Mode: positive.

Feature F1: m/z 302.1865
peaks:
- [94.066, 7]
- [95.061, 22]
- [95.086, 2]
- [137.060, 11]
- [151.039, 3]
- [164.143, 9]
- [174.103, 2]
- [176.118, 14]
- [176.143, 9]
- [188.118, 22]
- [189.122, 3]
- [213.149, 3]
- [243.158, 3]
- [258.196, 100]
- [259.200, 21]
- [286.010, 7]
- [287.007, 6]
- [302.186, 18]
Best formula C17H23N3O2 as [M+H]+; not identified further. Observed at 3.2 min.
Assigned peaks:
94.066 = C6H8N+
95.061 = C5H7N2+
137.060 = C8H9O2+
164.143 = C11H18N+
176.118 = C10H14N3+
176.143 = C12H18N+
188.118 = C11H14N3+
258.196 = C16H24N3+
302.186 = C17H24N3O2+ precursor

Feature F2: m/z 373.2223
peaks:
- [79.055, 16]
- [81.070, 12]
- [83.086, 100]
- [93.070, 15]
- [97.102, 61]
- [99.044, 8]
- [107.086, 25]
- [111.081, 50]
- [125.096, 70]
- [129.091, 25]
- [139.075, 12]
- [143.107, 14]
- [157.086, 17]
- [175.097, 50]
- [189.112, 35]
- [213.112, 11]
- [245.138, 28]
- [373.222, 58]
Composition C19H33O7+; not identified further. Another ion of the same compound would help confirm this. Observed at 3.6 min.
Assigned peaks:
79.055 = C6H7+
81.070 = C6H9+
83.086 = C6H11+
93.070 = C7H9+
97.102 = C7H13+
99.044 = C5H7O2+
107.086 = C8H11+
111.081 = C7H11O+
129.091 = C7H13O2+
139.075 = C8H11O2+
143.107 = C8H15O2+
157.086 = C8H13O3+
175.097 = C8H15O4+
189.112 = C9H17O4+
213.112 = C11H17O4+
245.138 = C12H21O5+
373.222 = C19H33O7+ precursor

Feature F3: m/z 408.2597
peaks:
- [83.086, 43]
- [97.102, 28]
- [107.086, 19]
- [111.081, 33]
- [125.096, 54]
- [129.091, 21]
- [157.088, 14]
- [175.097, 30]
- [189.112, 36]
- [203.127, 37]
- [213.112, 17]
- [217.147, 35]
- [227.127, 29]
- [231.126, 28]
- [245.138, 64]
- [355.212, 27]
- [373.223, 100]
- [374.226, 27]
Composition C19H38NO8+; not identified further. Observed at 3.6 min.
Assigned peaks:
83.086 = C6H11+
97.102 = C7H13+
107.086 = C8H11+
111.081 = C7H11O+
129.091 = C7H13O2+
157.088 = C11H11N+•
175.097 = C8H15O4+
189.112 = C9H17O4+
203.127 = C10H19O4+
213.112 = C11H17O4+
217.147 = C14H19NO+•
245.138 = C12H21O5+
355.212 = C19H31O6+
373.223 = C19H33O7+

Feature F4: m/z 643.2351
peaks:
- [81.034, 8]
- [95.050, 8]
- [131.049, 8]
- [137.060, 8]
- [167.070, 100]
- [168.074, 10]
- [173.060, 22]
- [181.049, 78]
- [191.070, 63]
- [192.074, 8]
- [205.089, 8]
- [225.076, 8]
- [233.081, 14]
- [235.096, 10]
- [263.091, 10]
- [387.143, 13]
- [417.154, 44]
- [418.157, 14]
C33H39O13+; most likely C33H38O13 as [M+H]+. No structure assigned. Observed at 3.7 min.
Assigned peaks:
81.034 = C5H5O+
131.049 = C9H7O+
137.060 = C8H9O2+
167.070 = C9H11O3+
173.060 = C11H9O2+
181.049 = C9H9O4+
191.070 = C11H11O3+
225.076 = C11H13O5+
233.081 = C13H13O4+
263.091 = C14H15O5+
387.143 = C21H23O7+
417.154 = C22H25O8+

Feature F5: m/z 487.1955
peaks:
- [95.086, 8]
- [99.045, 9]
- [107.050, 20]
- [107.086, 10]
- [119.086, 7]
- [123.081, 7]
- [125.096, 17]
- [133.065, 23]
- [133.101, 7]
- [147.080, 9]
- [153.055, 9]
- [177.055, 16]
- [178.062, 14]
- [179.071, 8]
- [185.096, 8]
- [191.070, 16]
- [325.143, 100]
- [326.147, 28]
The ion is best explained as C26H31O9+. Observed at 3.7 min.
Assigned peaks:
95.086 = C7H11+
99.045 = C5H7O2+
107.050 = C7H7O+
107.086 = C8H11+
119.086 = C9H11+
133.065 = C9H9O+
133.101 = C10H13+
147.080 = C10H11O+
153.055 = C8H9O3+
177.055 = C10H9O3+
178.062 = C10H10O3+•
179.071 = C10H11O3+
185.096 = C13H13O+
191.070 = C11H11O3+
325.143 = C20H21O4+

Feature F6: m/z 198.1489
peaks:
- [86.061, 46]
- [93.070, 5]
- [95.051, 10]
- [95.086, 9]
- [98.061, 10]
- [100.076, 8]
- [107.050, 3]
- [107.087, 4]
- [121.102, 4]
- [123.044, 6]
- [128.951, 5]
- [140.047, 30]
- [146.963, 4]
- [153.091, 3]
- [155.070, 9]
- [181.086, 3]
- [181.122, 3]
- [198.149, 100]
Composition C11H20NO2+; not identified further. Observed at 3.4 min.
Assigned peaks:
86.061 = C4H8NO+
93.070 = C7H9+
95.086 = C7H11+
98.061 = C5H8NO+
100.076 = C5H10NO+
107.050 = C7H7O+
153.091 = C9H13O2+
181.122 = C11H17O2+
198.149 = C11H20NO2+ precursor

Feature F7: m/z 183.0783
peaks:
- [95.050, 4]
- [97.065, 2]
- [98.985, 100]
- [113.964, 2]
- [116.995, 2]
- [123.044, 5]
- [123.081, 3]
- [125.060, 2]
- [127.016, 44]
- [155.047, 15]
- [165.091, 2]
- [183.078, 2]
Best structure, with high confidence: Triethyl phosphate, CCOP(=O)(OCC)OCC (C6H15O4P, [M+H]+). Likely class: Organic phosphoric acids and derivatives. Observed at 2.8 min.
Assigned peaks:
98.985 = H4O4P+
127.016 = C2H8O4P+
155.047 = C4H12O4P+
183.078 = C6H16O4P+ precursor
Candidates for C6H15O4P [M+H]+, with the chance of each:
Triethyl phosphate, CCOP(=O)(OCC)OCC, p=0.97
something else, p=0.03

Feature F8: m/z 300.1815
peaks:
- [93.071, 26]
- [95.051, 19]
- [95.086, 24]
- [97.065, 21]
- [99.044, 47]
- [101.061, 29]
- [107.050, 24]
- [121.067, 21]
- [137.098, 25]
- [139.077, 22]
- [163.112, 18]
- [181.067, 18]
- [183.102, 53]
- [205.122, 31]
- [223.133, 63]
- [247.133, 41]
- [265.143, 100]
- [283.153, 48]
C15H26NO5+; most likely C15H22O5 as [M+NH4]+. No structure assigned. Observed at 3.1 min.
Assigned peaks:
95.086 = C7H11+
97.065 = C6H9O+
99.044 = C5H7O2+
107.050 = C7H7O+
163.112 = C11H15O+
183.102 = C10H15O3+
205.122 = C13H17O2+
223.133 = C13H19O3+
247.133 = C15H19O3+
265.143 = C15H21O4+
283.153 = C15H23O5+

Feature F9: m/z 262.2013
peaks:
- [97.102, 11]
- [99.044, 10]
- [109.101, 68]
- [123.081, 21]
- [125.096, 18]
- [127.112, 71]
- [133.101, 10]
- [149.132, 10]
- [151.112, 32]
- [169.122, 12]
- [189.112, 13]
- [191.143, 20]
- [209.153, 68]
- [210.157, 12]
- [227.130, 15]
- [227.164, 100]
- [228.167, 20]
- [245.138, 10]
C13H28NO4+; most likely C13H24O4 as [M+NH4]+. No structure assigned. Observed at 2.5 min.
Assigned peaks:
97.102 = C7H13+
99.044 = C5H7O2+
109.101 = C8H13+
127.112 = C8H15O+
133.101 = C10H13+
149.132 = C11H17+
151.112 = C10H15O+
169.122 = C10H17O2+
189.112 = C9H17O4+
191.143 = C13H19O+
209.153 = C13H21O2+
227.164 = C13H23O3+
Candidates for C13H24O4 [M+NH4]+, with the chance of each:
CC(=O)CCC(O)C1(C)CCC(C(C)(C)O)O1, p=0.11
something else, p=0.89

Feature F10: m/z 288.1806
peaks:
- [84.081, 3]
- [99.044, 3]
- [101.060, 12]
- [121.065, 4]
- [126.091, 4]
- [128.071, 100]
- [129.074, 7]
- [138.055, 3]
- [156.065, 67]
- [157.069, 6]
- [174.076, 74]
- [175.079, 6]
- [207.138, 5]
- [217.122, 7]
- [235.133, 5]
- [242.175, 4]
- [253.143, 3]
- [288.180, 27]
C14H26NO5+; most likely C14H25NO5 as [M+H]+. No structure assigned. Observed at 2.3 min.
Assigned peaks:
101.060 = C5H9O2+
126.091 = C7H12NO+
128.071 = C6H10NO2+
156.065 = C7H10NO3+
174.076 = C7H12NO4+
207.138 = C13H19O2+
217.122 = C14H17O2+
235.133 = C14H19O3+
288.180 = C14H26NO5+ precursor

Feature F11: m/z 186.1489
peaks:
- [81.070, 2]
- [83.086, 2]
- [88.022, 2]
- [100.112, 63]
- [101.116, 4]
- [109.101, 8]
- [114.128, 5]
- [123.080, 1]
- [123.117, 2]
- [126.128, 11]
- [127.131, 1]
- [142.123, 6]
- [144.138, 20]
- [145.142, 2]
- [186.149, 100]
Composition C10H20NO2+; not identified further. Observed at 3.3 min.
Assigned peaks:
100.112 = C6H14N+
109.101 = C8H13+
114.128 = C7H16N+
126.128 = C8H16N+
142.123 = C8H16NO+
144.138 = C8H18NO+
186.149 = C10H20NO2+ precursor

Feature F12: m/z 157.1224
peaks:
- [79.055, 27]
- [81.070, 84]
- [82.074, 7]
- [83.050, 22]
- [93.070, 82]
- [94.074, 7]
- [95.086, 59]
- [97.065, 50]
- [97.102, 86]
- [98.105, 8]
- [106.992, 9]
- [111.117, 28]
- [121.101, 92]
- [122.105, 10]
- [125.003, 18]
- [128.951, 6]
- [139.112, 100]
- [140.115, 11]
C9H17O2+; most likely C9H16O2 as [M+H]+. No structure assigned. Observed at 2.9 min.
Assigned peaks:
79.055 = C6H7+
81.070 = C6H9+
83.050 = C5H7O+
93.070 = C7H9+
95.086 = C7H11+
97.065 = C6H9O+
97.102 = C7H13+
111.117 = C8H15+
139.112 = C9H15O+
Candidates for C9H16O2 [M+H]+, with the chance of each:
Delta-nonalactone, CCCCC1CCCC(=O)O1, p=0.24
-Nonanolactone, CCCCCC1CCC(=O)O1, p=0.07
3-Methyl-4-octanolide, CCCCC1OC(=O)CC1C, p=0.06
something else, p=0.63

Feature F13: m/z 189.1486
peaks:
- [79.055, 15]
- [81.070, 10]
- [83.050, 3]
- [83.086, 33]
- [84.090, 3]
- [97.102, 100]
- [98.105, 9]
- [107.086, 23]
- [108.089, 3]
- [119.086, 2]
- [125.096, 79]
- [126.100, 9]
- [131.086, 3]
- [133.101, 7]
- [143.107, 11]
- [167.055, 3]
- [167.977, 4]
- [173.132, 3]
C10H21O3+; most likely C10H20O3 as [M+H]+. No structure assigned. Likely class: Fatty Acyls. Observed at 3.7 min.
Assigned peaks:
79.055 = C6H7+
81.070 = C6H9+
83.086 = C6H11+
97.102 = C7H13+
107.086 = C8H11+
143.107 = C8H15O2+

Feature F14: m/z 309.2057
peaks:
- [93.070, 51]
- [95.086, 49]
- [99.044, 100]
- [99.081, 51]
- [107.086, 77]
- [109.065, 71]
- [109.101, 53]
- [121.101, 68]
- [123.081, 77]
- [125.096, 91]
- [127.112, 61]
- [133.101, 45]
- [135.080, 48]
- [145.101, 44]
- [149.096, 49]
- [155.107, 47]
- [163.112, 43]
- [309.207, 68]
Composition C18H29O4+; not identified further. Observed at 3.1 min.
Assigned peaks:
93.070 = C7H9+
95.086 = C7H11+
99.044 = C5H7O2+
99.081 = C6H11O+
107.086 = C8H11+
109.065 = C7H9O+
109.101 = C8H13+
127.112 = C8H15O+
133.101 = C10H13+
145.101 = C11H13+
149.096 = C10H13O+
155.107 = C9H15O2+
163.112 = C11H15O+
309.207 = C18H29O4+ precursor

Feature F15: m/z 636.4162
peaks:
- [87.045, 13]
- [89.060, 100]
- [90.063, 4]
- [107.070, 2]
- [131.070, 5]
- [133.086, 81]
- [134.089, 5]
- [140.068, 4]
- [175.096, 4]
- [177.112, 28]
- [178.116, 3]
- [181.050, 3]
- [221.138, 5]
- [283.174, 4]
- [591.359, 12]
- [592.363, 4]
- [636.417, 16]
C28H62NO14+; most likely C28H58O14 as [M+NH4]+. No structure assigned. Observed at 2.5 min.
Assigned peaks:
87.045 = C4H7O2+
89.060 = C4H9O2+
131.070 = C6H11O3+
133.086 = C6H13O3+
177.112 = C8H17O4+
221.138 = C10H21O5+
591.359 = C26H55O14+
636.417 = C28H62NO14+ precursor
Candidates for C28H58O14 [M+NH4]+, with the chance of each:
CCOCCOCCOCCOCCOCCOCCOCCOCCOCCOCCOCCOCCOCCO, p=0.19
OCCOCCOCCOCCOCCOCCOCCCCOCCOCCOCCOCCOCCOCCO (in silico), p=0.13
something else, p=0.68

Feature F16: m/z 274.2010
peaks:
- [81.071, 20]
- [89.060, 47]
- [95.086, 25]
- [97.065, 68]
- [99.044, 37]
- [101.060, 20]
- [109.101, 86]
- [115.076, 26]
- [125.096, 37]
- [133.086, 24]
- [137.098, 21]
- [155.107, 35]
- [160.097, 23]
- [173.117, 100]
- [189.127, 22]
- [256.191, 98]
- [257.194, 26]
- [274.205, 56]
Composition C14H28NO4+; not identified further. Observed at 2.4 min.
Assigned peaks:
95.086 = C7H11+
97.065 = C6H9O+
99.044 = C5H7O2+
101.060 = C5H9O2+
109.101 = C8H13+
115.076 = C6H11O2+
155.107 = C9H15O2+
160.097 = C7H14NO3+
173.117 = C9H17O3+
189.127 = C13H17O+
256.191 = C14H26NO3+
274.205 = C14H28NO4+ precursor

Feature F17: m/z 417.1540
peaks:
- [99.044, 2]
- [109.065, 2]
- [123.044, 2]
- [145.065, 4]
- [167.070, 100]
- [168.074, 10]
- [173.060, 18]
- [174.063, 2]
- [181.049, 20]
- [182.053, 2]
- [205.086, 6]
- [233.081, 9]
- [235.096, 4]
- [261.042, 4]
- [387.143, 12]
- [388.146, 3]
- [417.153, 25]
Composition C22H25O8+; not identified further. Observed at 2.8 min.
Assigned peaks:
145.065 = C10H9O+
167.070 = C9H11O3+
173.060 = C11H9O2+
181.049 = C9H9O4+
205.086 = C12H13O3+
233.081 = C13H13O4+
235.096 = C13H15O4+
387.143 = C21H23O7+
417.153 = C22H25O8+ precursor

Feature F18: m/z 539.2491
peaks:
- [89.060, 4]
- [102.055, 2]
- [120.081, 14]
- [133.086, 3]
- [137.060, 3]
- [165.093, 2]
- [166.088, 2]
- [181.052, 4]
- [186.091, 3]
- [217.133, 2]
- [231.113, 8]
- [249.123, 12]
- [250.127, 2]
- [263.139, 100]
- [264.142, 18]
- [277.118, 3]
Composition C28H35N4O7+; not identified further. Observed at 3.0 min.
Assigned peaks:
120.081 = C8H10N+
231.113 = C13H15N2O2+
249.123 = C13H17N2O3+
263.139 = C14H19N2O3+

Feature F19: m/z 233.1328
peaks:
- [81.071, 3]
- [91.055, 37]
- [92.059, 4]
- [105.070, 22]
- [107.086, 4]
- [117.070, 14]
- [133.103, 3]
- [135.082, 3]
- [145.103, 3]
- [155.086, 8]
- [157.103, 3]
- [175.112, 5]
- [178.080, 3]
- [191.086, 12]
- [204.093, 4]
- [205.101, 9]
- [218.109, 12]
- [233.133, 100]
Composition C18H17+; not identified further. Observed at 3.8 min.
Assigned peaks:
91.055 = C7H7+
105.070 = C8H9+
107.086 = C8H11+
117.070 = C9H9+
155.086 = C12H11+
191.086 = C15H11+
204.093 = C16H12+•
205.101 = C16H13+
218.109 = C17H14+•
233.133 = C18H17+ precursor

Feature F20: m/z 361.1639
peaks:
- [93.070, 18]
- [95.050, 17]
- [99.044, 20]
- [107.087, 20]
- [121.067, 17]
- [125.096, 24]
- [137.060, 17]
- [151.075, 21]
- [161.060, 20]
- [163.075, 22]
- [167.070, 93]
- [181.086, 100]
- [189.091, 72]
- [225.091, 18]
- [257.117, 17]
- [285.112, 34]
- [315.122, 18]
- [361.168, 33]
Composition C20H25O6+; not identified further. Observed at 3.0 min.
Assigned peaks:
93.070 = C7H9+
95.050 = C6H7O+
99.044 = C5H7O2+
137.060 = C8H9O2+
151.075 = C9H11O2+
161.060 = C10H9O2+
163.075 = C10H11O2+
167.070 = C9H11O3+
181.086 = C10H13O3+
189.091 = C12H13O2+
225.091 = C15H13O2+
257.117 = C16H17O3+
285.112 = C17H17O4+
315.122 = C18H19O5+
361.168 = C20H25O6+ precursor

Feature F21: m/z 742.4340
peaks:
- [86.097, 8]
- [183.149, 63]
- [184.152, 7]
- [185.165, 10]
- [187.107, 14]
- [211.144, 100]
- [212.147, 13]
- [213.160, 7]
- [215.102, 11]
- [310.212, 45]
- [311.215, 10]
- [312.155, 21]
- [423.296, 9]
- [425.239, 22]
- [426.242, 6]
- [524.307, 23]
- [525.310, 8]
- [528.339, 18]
C34H60N7O11+; most likely C34H59N7O11 as [M+H]+. No structure assigned. Observed at 2.7 min.
Assigned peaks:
86.097 = C5H12N+
183.149 = C10H19N2O+
185.165 = C10H21N2O+
187.107 = C8H15N2O3+
211.144 = C11H19N2O2+
213.160 = C11H21N2O2+
215.102 = C9H15N2O4+
310.212 = C16H28N3O3+
312.155 = C14H22N3O5+

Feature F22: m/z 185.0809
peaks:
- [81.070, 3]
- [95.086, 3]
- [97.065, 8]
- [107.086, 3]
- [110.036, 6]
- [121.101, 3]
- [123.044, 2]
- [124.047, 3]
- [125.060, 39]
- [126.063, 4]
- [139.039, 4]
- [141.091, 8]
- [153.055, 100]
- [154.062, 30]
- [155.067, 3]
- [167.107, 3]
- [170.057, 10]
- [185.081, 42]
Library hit: 3,4,5-Trimethoxyphenol; C9H12O4; [M+H]+; Oc1cc(OC)c(OC)c(OC)c1. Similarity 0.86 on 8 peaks. Observed at 2.3 min.
Assigned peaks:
123.044 = C7H7O2+
125.060 = C7H9O2+
139.039 = C7H7O3+
153.055 = C8H9O3+
154.062 = C8H10O3+•
185.081 = C9H13O4+ precursor

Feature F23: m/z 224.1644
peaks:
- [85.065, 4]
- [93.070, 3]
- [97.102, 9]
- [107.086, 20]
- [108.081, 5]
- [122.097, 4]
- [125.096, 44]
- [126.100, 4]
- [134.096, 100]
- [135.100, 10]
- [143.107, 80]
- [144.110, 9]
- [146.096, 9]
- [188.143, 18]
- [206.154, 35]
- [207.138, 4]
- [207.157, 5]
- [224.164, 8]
C13H22NO2+; most likely C13H21NO2 as [M+H]+. No structure assigned. Observed at 3.7 min.
Assigned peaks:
85.065 = C5H9O+
97.102 = C7H13+
107.086 = C8H11+
108.081 = C7H10N+
122.097 = C8H12N+
134.096 = C9H12N+
143.107 = C8H15O2+
146.096 = C10H12N+
188.143 = C13H18N+
206.154 = C13H20NO+
207.138 = C13H19O2+
224.164 = C13H22NO2+ precursor

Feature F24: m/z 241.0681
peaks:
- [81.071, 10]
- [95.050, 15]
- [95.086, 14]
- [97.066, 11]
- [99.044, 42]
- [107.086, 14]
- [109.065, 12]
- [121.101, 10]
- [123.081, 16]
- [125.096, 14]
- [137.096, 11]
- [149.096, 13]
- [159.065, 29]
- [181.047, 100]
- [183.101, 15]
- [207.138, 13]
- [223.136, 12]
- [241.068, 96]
Composition C9H14NaO6+; not identified further. Observed at 2.6 min.
Assigned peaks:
81.071 = C6H9+
95.050 = C6H7O+
95.086 = C7H11+
99.044 = C5H7O2+
109.065 = C7H9O+
159.065 = C7H11O4+
181.047 = C7H10NaO4+
241.068 = C9H14NaO6+ precursor
Candidates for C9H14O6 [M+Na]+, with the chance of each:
triacetin, CC(=O)OCC(COC(C)=O)OC(C)=O, p=0.26
3-acetyloxy-2-(acetyloxymethyl)-2-methylpropanoic acid, CC(=O)OCC(C)(COC(C)=O)C(=O)O, p=0.08
something else, p=0.66

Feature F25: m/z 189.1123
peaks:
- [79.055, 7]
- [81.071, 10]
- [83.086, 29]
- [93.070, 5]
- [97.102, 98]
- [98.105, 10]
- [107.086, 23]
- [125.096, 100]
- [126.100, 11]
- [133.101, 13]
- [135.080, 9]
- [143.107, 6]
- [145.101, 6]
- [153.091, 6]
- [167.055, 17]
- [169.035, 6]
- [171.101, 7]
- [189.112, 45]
C9H17O4+; most likely C9H16O4 as [M+H]+. No structure assigned. Observed at 2.8 min.
Assigned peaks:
79.055 = C6H7+
81.071 = C6H9+
83.086 = C6H11+
93.070 = C7H9+
97.102 = C7H13+
107.086 = C8H11+
143.107 = C8H15O2+
153.091 = C9H13O2+
171.101 = C9H15O3+
189.112 = C9H17O4+ precursor
Candidates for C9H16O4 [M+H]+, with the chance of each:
Azelaic acid, O=C(O)CCCCCCCC(=O)O, p=0.49
3-ethylheptanedioic acid, CCC(CCCC(=O)O)CC(=O)O, p=0.03
3,4-dimethylheptanedioic acid, CC(CCC(=O)O)C(C)CC(=O)O, p=0.03
something else, p=0.45

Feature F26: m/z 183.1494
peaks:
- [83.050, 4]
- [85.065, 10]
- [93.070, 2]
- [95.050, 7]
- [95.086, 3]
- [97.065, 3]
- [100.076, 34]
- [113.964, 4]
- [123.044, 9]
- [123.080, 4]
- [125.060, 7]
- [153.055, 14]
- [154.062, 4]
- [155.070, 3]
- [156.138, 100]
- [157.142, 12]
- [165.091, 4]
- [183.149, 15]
C10H19N2O+; most likely C10H18N2O as [M+H]+. No structure assigned. Observed at 2.9 min.
Assigned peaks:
85.065 = C5H9O+
95.050 = C6H7O+
100.076 = C5H10NO+
156.138 = C9H18NO+
183.149 = C10H19N2O+ precursor

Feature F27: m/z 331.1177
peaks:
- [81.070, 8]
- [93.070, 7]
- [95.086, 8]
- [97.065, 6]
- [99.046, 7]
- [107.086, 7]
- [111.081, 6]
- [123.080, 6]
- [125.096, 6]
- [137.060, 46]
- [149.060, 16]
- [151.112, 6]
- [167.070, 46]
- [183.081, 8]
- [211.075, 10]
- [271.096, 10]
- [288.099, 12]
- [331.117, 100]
Composition C18H19O6+; not identified further. Observed at 3.7 min.
Assigned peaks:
81.070 = C6H9+
93.070 = C7H9+
95.086 = C7H11+
97.065 = C6H9O+
107.086 = C8H11+
111.081 = C7H11O+
137.060 = C8H9O2+
149.060 = C9H9O2+
151.112 = C10H15O+
167.070 = C9H11O3+
183.081 = C13H11O+
211.075 = C14H11O2+
271.096 = C16H15O4+
288.099 = C16H16O5+•
331.117 = C18H19O6+ precursor

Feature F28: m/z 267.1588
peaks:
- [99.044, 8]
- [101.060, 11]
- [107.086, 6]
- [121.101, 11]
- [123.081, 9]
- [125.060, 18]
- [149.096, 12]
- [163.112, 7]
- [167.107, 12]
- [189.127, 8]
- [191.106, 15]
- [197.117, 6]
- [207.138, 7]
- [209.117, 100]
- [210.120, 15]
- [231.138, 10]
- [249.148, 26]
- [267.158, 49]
Composition C15H23O4+; not identified further. Observed at 2.7 min.
Assigned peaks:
99.044 = C5H7O2+
101.060 = C5H9O2+
107.086 = C8H11+
125.060 = C7H9O2+
149.096 = C10H13O+
163.112 = C11H15O+
167.107 = C10H15O2+
189.127 = C13H17O+
191.106 = C12H15O2+
197.117 = C11H17O3+
207.138 = C13H19O2+
209.117 = C12H17O3+
231.138 = C15H19O2+
249.148 = C15H21O3+
267.158 = C15H23O4+ precursor

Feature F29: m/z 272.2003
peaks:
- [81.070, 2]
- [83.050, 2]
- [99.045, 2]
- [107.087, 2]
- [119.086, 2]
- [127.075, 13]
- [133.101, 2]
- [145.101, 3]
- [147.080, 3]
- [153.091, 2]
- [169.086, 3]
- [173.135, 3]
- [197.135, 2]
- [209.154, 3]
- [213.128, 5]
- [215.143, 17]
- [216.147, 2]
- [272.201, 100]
Composition C18H26NO+; not identified further. Observed at 3.2 min.
Assigned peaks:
81.070 = C6H9+
83.050 = C5H7O+
119.086 = C9H11+
133.101 = C10H13+
145.101 = C11H13+
147.080 = C10H11O+
213.128 = C15H17O+
215.143 = C15H19O+
272.201 = C18H26NO+ precursor

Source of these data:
Organism or sample type: Homo sapiens
MS platform: Q Exactive
Material: skin swab
Data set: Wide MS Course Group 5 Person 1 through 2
